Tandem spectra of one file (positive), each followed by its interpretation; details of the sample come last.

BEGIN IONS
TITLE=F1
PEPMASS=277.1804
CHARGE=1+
57.0708 58 C4H9+
81.0707 7 C6H9+
86.0980 5
93.0707 8 C7H9+
95.0862 6 C7H11+
105.0709 5 C8H9+
107.0861 12 C8H11+
120.0813 6
121.1015 8 C9H13+
123.0813 5 C8H11O+
135.1171 16 C10H15+
136.0763 5
161.0966 100 C11H13O+
165.0552 60 C9H9O3+
175.1125 24 C12H15O+
179.1074 29 C11H15O2+ loss of C6H10O
203.1072 43 C13H15O2+ loss of C4H10O
221.1181 70 C13H17O3+ loss of C4H8
235.1701 5 C15H23O2+ loss of C2H2O
END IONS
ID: The ion is C17H25O3+. Observed at 1055 s.
Candidates for C17H24O3 [M+H]+, with the chance of each: 0.10 CC(C)(C)C1=CC(=CC(=O)CO)C=C(C(C)(C)C)C1=O; 0.90 something else

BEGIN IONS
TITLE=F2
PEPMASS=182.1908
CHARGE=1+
57.0709 97 C4H9+
67.0548 8 C5H7+
71.0864 100 C5H11+
81.0708 7 C6H9+
85.1019 83 C6H13+ loss of C6H11N
95.0862 16 C7H11+ loss of C5H13N
97.1024 6 C7H13+ loss of C5H11N
105.0343 29
109.1018 10 C8H13+ loss of C4H11N
112.9671 12
113.9646 11
123.0445 11
123.0807 34
136.0761 13
137.0967 11
165.0551 12
182.1896 7 precursor
END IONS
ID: The ion is C12H24N+. Observed at 1033 s.

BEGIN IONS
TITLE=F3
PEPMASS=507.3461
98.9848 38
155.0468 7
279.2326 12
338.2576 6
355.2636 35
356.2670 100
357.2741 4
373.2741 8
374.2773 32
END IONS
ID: No confident match or formula. Observed at 1033 s.

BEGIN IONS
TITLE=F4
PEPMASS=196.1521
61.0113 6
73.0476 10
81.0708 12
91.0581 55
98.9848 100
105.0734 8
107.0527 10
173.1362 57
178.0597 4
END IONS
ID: No confident match or formula. Observed at 1018 s.

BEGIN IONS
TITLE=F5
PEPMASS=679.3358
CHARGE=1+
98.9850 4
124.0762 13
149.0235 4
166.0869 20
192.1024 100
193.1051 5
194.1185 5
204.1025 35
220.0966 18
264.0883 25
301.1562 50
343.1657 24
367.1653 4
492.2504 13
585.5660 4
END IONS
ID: Unassigned. Observed at 1042 s.

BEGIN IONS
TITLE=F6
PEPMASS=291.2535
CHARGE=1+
57.0709 23 C4H9+
71.0864 31 C5H11+
81.0705 5 C6H9+
85.1019 36 C6H13+
89.0604 100
121.0288 23
133.0861 14
151.0971 10 C6H15O4+
166.0869 5
197.0605 5
273.1863 5
END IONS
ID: Likely formula C16H34O4 ([M+H]+, ion C16H35O4+). Observed at 1054 s.
Candidates for C16H34O4 [M+H]+, with the chance of each: 0.52 2-[2-(2-decoxyethoxy)ethoxy]ethanol, CCCCCCCCCCOCCOCCOCCO; 0.04 2-[2-(2-decan-2-yloxyethoxy)ethoxy]ethanol, CCCCCCCCC(C)OCCOCCOCCO; 0.44 something else

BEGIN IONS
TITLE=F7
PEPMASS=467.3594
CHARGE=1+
57.0708 21 C4H9+
71.0865 23 C5H11+
85.1020 28 C6H13+
89.0604 100 C4H9O2+
98.9848 44
133.0861 23 C6H13O3+
END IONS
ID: Likely formula C24H50O8 ([M+H]+, ion C24H51O8+). Likely class: Organooxygen compounds. Observed at 1044 s.
Candidates for C24H50O8 [M+H]+, with the chance of each: 0.55 CCCCCCCCCCOCCOCCOCCOCCOCCOCCOCCO; 0.45 something else

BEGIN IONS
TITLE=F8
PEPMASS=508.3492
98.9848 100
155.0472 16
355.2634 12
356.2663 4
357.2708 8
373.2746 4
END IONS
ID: Unassigned. Observed at 1018 s.

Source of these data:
Source: Mus musculus
Mass spectrometer: Q-Exactive
Study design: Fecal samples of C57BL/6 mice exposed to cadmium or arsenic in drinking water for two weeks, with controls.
Time: 2 weeks exposure
Method: nanoLC Q-Exactive positive DDA
Medium: drinking water
Material: feces
Strain: C57BL/6
Dataset: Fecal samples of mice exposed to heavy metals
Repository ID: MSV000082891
